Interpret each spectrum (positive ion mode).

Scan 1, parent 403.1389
91.0547:12[C7H7+] 105.0338:11[C7H5O+] 121.0286:16[C7H5O2+] 131.0491:13[C9H7O+] 137.0234:77[C7H5O3+] 137.0596:14[C8H9O2+] 147.0444:23[C9H7O2+] 149.0597:9[C9H9O2+] 165.0547:20[C9H9O3+] 177.0548:13[C10H9O3+] 192.0779:20[C11H12O3+•] 255.0652:50[C15H11O4+] 270.0520:10 271.0598:100[C15H11O5+] 283.0963:10[C17H15O4+] 299.0907:37 325.1071:17[C19H17O5+] 327.0859:63[C18H15O6+] 353.1013:18[C20H17O6+] 371.1127:36[C20H19O7+] 385.1281:23[C21H21O7+] 403.1378:51[C21H23O8+ precursor]
Result: Likely formula C21H22O8 ([M+H]+, ion C21H23O8+). Collision energy 27.5.

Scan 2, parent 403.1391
91.0548:20[C7H7+] 105.0342:17[C7H5O+] 119.0496:15[C8H7O+] 121.0286:25[C7H5O2+] 131.0493:16[C9H7O+] 132.0569:15[C9H8O+•] 137.0234:87[C7H5O3+] 137.0596:22[C8H9O2+] 147.0440:51[C9H7O2+] 149.0594:16[C9H9O2+] 165.0547:33[C9H9O3+] 177.0544:16[C10H9O3+] 191.0704:15[C11H11O3+] 192.0781:30[C11H12O3+•] 255.0652:53[C15H11O4+] 271.0601:100[C15H11O5+] 299.0912:34[C17H15O5+] 327.0862:67[C18H15O6+] 353.1011:25 371.1121:43[C20H19O7+] 385.1288:29[C21H21O7+] 403.1377:55[C21H23O8+ precursor]
Result: Likely formula C21H22O8 ([M+H]+, ion C21H23O8+). Collision energy 27.5.

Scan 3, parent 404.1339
81.0340:4[C5H5O+] 103.0546:27[C8H7+] 131.0492:100[C9H7O+] 133.0285:6[C8H5O2+] 147.0075:9 165.0180:5[C8H5O4+] 187.0027:19 191.0336:11[C10H7O4+] 195.0286:5[C9H7O5+] 204.0289:13[C10H6NO4+] 205.0131:28 214.9973:9 222.0394:4[C10H8NO5+] 232.0241:19[C11H6NO5+] 247.0238:5[C12H7O6+] 291.0647:16[C18H11O4+] 308.0919:11[C18H14NO4+] 309.0765:5[C18H13O5+] 336.0854:11[C16H16O8+•] 351.0862:5[C20H15O6+] 368.1123:31[C20H18NO6+] 369.0975:6[C20H17O7+]
Result: Ion formula C20H22NO8+; adduct and structure open. Collision energy 27.5.

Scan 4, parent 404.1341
103.0547:36[C8H7+] 131.0493:100[C9H7O+] 133.0285:6[C8H5O2+] 147.0079:8 165.0184:7[C8H5O4+] 187.0023:21 191.0341:11[C10H7O4+] 195.0284:6[C9H7O5+] 204.0291:17[C10H6NO4+] 205.0133:35 214.9967:10 223.0240:6[C10H7O6+] 232.0241:23[C11H6NO5+] 247.0229:5 264.0507:7[C12H10NO6+] 291.0652:17[C18H11O4+] 308.0922:17[C18H14NO4+] 309.0759:5[C18H13O5+] 336.0864:18[C19H14NO5+] 368.1129:35[C20H18NO6+] 369.0985:6[C20H17O7+] 387.1046:5
Result: Ion formula C20H22NO8+; adduct and structure open. Collision energy 27.5.

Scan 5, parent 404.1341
83.0134:15[C4H3O2+] 100.0397:18[C4H6NO2+] 103.0546:30[C8H7+] 109.0288:15[C6H5O2+] 131.0492:100[C9H7O+] 169.0134:11[C7H5O5+] 177.0183:9[C9H5O4+] 195.0289:10[C9H7O5+] 199.0240:12[C8H7O6+] 205.0129:15 219.0287:12[C11H7O5+] 223.0233:10[C10H7O6+] 232.0243:10[C11H6NO5+] 250.0341:9[C11H8NO6+] 273.0755:22[C15H13O5+] 285.0753:17[C16H13O5+] 293.0800:9 309.0760:11[C18H13O5+] 337.0711:13[C19H13O6+] 354.0973:28[C19H16NO6+] 355.0790:15 368.1123:9[C20H18NO6+]
Result: Likely formula C20H21NO8 ([M+H]+, ion C20H22NO8+). Collision energy 27.5.
Possible structures for C20H18O8 [M+NH4]+ (probability): Cleomiscosin A, COc1cc(C2Oc3c(OC)cc4ccc(=O)oc4c3OC2CO)ccc1O (0.10); Cleomiscosin B, COc1cc(C2Oc3c(c(OC)cc4ccc(=O)oc34)OC2CO)ccc1O (0.09); not listed (0.81)

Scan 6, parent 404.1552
53.0394:6[C4H5+] 55.0187:7[C3H3O+] 61.0293:6[C2H5O2+] 69.0343:33[C4H5O+] 73.0291:8[C3H5O2+] 81.0342:29[C5H5O+] 85.0291:100[C4H5O2+] 87.0083:41[C3H3O3+] 97.0289:28[C5H5O2+] 99.0444:15[C5H7O2+] 105.0187:71[C3H5O4+] 109.0288:29[C6H5O2+] 121.0651:40[C8H9O+] 127.0391:74[C6H7O3+] 145.0496:46[C6H9O4+] 159.0289:17[C6H7O5+] 187.0752:6 189.0395:16[C7H9O6+] 205.0859:7 231.0502:22[C9H11O7+] 247.0966:6 249.0605:6
Result: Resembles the [M+NH4]+ spectrum of a known compound (Cc1cc(OC2OC(COC(=O)CC(=O)O)C(O)C(O)C2O)c(C(C)C)cc1O, m/z 432.1864); the precursor differs by -C2H4. (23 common, 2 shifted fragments) Likely C17H22O10, observed as [M+NH4]+. The link is tentative. Collision energy 27.5.

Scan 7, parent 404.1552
53.0394:8[C4H5+] 55.0187:8[C3H3O+] 57.0343:6[C3H5O+] 69.0343:30[C4H5O+] 73.0291:8[C3H5O2+] 81.0341:23[C5H5O+] 85.0290:100[C4H5O2+] 87.0083:33[C3H3O3+] 97.0289:34[C5H5O2+] 99.0445:13[C5H7O2+] 105.0186:48[C3H5O4+] 109.0288:33[C6H5O2+] 127.0391:83[C6H7O3+] 129.0182:6[C5H5O4+] 145.0496:35[C6H9O4+] 147.0440:20 148.0468:10 159.0289:21[C6H7O5+] 231.0495:17[C9H11O7+] 265.0705:6 266.0739:8 368.1201:6
Result: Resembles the [M+NH4]+ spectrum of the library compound (Cc1cc(OC2OC(COC(=O)CC(=O)O)C(O)C(O)C2O)c(C(C)C)cc1O, m/z 432.1864); the precursor differs by -C2H4. (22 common, 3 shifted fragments) So [M+NH4]+ of C17H22O10. The link is tentative. Collision energy 27.5.

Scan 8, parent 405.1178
103.0546:36[C8H7+] 131.0491:100[C9H7O+] 173.0598:4[C11H9O2+] 181.0130:4[C8H5O5+] 223.0235:5[C10H7O6+] 237.0391:10[C11H9O6+] 283.0446:6[C12H11O8+] 369.0965:9[C20H17O7+]
Result: Likely formula C20H20O9 ([M+H]+, ion C20H21O9+). Collision energy 27.5.

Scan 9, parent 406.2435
69.0341:19[C4H5O+] 81.0705:21[C6H9+] 85.0291:25[C4H5O2+] 86.0970:32 87.0446:21[C4H7O2+] 91.0550:54[C7H7+] 98.9756:75 105.0704:27[C8H9+] 107.0857:41[C8H11+] 109.0652:24[C7H9O+] 116.9862:28 121.0284:24[C7H5O2+] 133.1012:100[C10H13+] 147.0438:24[C9H7O2+] 148.0477:23 158.9966:21 173.1324:20[C13H17+] 177.0075:51 179.0700:18[C10H11O3+] 191.1430:38[C13H19O+] 305.0632:28 388.2330:19[C19H34NO7+]
Result: Ion formula C19H36NO8+; adduct and structure open. Collision energy 27.5.

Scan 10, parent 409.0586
153.0180:10[C7H5O4+] 181.0129:7[C8H5O5+] 199.0238:7[C8H7O6+] 271.0598:17[C15H11O5+] 299.0549:77[C16H11O6+] 300.0572:4 301.1063:4 313.0711:4[C17H13O6+] 314.0783:12[C17H14O6+•] 329.1017:100[C18H17O6+] 330.1054:6 409.0583:17[C18H17O9S+ precursor]
Result: Likely formula C18H16O9S ([M+H]+, ion C18H17O9S+). Collision energy 27.5.
Possible structures for C18H16O9S [M+H]+ (probability): COc1cc(OC)c2c(=O)cc(-c3ccccc3OS(=O)(=O)O)oc2c1OC (in silico) (0.09); COc1cc2oc(-c3ccccc3OS(=O)(=O)O)cc(=O)c2c(OC)c1OC (in silico) (0.03); not listed (0.88)

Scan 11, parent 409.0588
153.0182:9[C7H5O4+] 181.0132:5[C8H5O5+] 199.0236:7[C8H7O6+] 271.0600:15[C15H11O5+] 299.0548:72[C16H11O6+] 300.0586:5 301.1070:4[C17H17O5+] 313.0699:5 314.0781:11[C17H14O6+•] 329.1016:100[C18H17O6+] 330.1050:8 377.0992:10 409.0582:16[C18H17O9S+ precursor]
Result: Likely formula C18H16O9S ([M+H]+, ion C18H17O9S+). Collision energy 27.5.
Possible structures for C18H16O9S [M+H]+ (probability): COc1cc(OC)c2c(=O)cc(-c3ccccc3OS(=O)(=O)O)oc2c1OC (in silico) (0.09); COc1cc2oc(-c3ccccc3OS(=O)(=O)O)cc(=O)c2c(OC)c1OC (in silico) (0.03); not listed (0.88)

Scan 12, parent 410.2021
57.0343:36[C3H5O+] 69.0343:4[C4H5O+] 85.0291:7[C4H5O2+] 87.0084:4[C3H3O3+] 127.0391:4[C6H7O3+] 127.1119:100[C8H15O+] 145.1223:22[C8H17O2+]
Result: Likely formula C17H28O10 ([M+NH4]+, ion C17H32NO10+). Collision energy 27.5.
Possible structures for C17H28O10 [M+NH4]+ (probability): CCCCCC(=O)CCOC1OC(COC(=O)CC(=O)O)C(O)C(O)C1O (in silico) (0.21); not listed (0.79)

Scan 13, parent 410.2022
53.0394:4[C4H5+] 55.0187:5[C3H3O+] 57.0345:5[C3H5O+] 69.0343:20[C4H5O+] 71.0863:27[C5H11+] 73.0289:5[C3H5O2+] 81.0342:20[C5H5O+] 85.0290:49[C4H5O2+] 87.0083:26[C3H3O3+] 97.0290:22[C5H5O2+] 99.0445:8[C5H7O2+] 99.0809:33[C6H11O+] 105.0186:27[C3H5O4+] 109.0288:17[C6H5O2+] 127.0392:33[C6H7O3+] 127.1119:30[C8H15O+] 131.0495:4[C9H7O+] 145.0497:16[C6H9O4+] 145.1223:100[C8H17O2+] 159.0288:12[C6H7O5+] 231.0505:7 331.0808:11
Result: Likely formula C17H28O10 ([M+NH4]+, ion C17H32NO10+). Likely class: Saccharolipids. Collision energy 27.5.
Possible structures for C17H28O10 [M+NH4]+ (probability): CCCCCC(=O)CCOC1OC(COC(=O)CC(=O)O)C(O)C(O)C1O (in silico) (0.21); not listed (0.79)

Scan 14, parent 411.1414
231.0625:3[C11H12NaO4+] 259.0577:5[C12H12NaO5+] 273.0730:6[C13H14NaO5+] 291.0834:8[C13H16NaO6+] 297.0761:2[C17H13O5+] 351.1196:8[C19H20NaO5+] 379.1149:42[C20H20NaO6+] 380.1181:4 393.1330:6 411.1413:100[C21H24NaO7+ precursor]
Result: Likely formula C21H24O7 ([M+Na]+, ion C21H24NaO7+). Collision energy 27.5.

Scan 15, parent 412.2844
124.0394:100[C6H6NO2+] 394.2733:4[C26H36NO2+]
Result: Ion formula C26H38NO3+; adduct and structure open. Collision energy 27.5.

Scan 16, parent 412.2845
124.0394:100[C6H6NO2+]
Result: Ion formula C26H38NO3+; adduct and structure open. Collision energy 27.5.

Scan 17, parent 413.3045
55.0550:31[C4H7+] 67.0550:47[C5H7+] 79.0549:50[C6H7+] 81.0706:100[C6H9+] 91.0547:59[C7H7+] 93.0704:67[C7H9+] 95.0496:59[C6H7O+] 95.0860:67[C7H11+] 105.0702:95[C8H9+] 107.0859:82[C8H11+] 109.1014:43[C8H13+] 119.0858:69[C9H11+] 121.1014:42[C9H13+] 131.0856:39[C10H11+] 133.1012:69[C10H13+] 145.1012:58[C11H13+] 147.1166:45[C11H15+] 159.1169:56[C12H15+] 161.1321:28[C12H17+] 173.1326:32[C13H17+] 201.1636:35[C15H21+] 353.2835:40[C25H37O+]
Result: Ion formula C27H41O3+; adduct and structure open. Likely class: Steroids and steroid derivatives. Collision energy 27.5.
Possible structures for C27H40O3 [M+H]+ (probability): Calcipotriol, C=C1C(=CC=C2CCCC3(C)C2CCC3C(C)C=CC(O)C2CC2)CC(O)CC1O (0.26); not listed (0.74)

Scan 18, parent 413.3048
55.0551:22[C4H7+] 67.0550:48[C5H7+] 79.0548:56[C6H7+] 81.0705:97[C6H9+] 91.0547:70[C7H7+] 93.0703:71[C7H9+] 95.0496:70[C6H7O+] 95.0860:67[C7H11+] 105.0702:100[C8H9+] 107.0858:89[C8H11+] 109.1014:37[C8H13+] 119.0857:61[C9H11+] 121.1013:41[C9H13+] 131.0856:36[C10H11+] 133.1011:67[C10H13+] 145.1012:55[C11H13+] 147.1168:42[C11H15+] 157.1010:25[C12H13+] 159.1169:48[C12H15+] 173.1324:24[C13H17+] 201.1634:27[C15H21+] 353.2838:27[C25H37O+]
Result: Ion formula C27H41O3+; adduct and structure open. Likely class: Steroids and steroid derivatives. Collision energy 27.5.

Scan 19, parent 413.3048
55.0550:43[C4H7+] 67.0550:41[C5H7+] 69.0707:32[C5H9+] 79.0548:44[C6H7+] 81.0706:95[C6H9+] 83.0499:44[C5H7O+] 91.0548:46[C7H7+] 93.0705:72[C7H9+] 95.0497:80[C6H7O+] 95.0861:92[C7H11+] 105.0702:100[C8H9+] 107.0858:87[C8H11+] 109.1013:38[C8H13+] 119.0857:67[C9H11+] 121.1011:37[C9H13+] 124.0394:34 131.0855:36[C10H11+] 133.1013:73[C10H13+] 145.1010:43[C11H13+] 147.1170:40[C11H15+] 159.1167:47[C12H15+] 353.2822:37
Result: Ion formula C27H41O3+; adduct and structure open. Likely class: Steroids and steroid derivatives. Collision energy 27.5.
Possible structures for C27H40O3 [M+H]+ (probability): Calcipotriol, C=C1C(=CC=C2CCCC3(C)C2CCC3C(C)C=CC(O)C2CC2)CC(O)CC1O (0.26); not listed (0.74)

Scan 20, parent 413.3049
55.0549:31[C4H7+] 67.0548:39[C5H7+] 79.0549:39[C6H7+] 81.0703:75[C6H9+] 91.0545:34[C7H7+] 93.0704:71[C7H9+] 95.0496:73[C6H7O+] 95.0861:77[C7H11+] 105.0703:100[C8H9+] 107.0859:83[C8H11+] 109.1013:38[C8H13+] 119.0861:66[C9H11+] 131.0856:50[C10H11+] 133.1014:62[C10H13+] 135.1168:38[C10H15+] 145.1010:54[C11H13+] 147.1172:46[C11H15+] 159.1166:52[C12H15+] 173.0888:32 187.1479:31[C14H19+] 353.2834:47[C25H37O+] 413.3039:45[C27H41O3+ precursor]
Result: Ion formula C27H41O3+; adduct and structure open. Collision energy 27.5.

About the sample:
Study organism: Scutellaria barbata
Mass spectrometer: Q Exactive
Data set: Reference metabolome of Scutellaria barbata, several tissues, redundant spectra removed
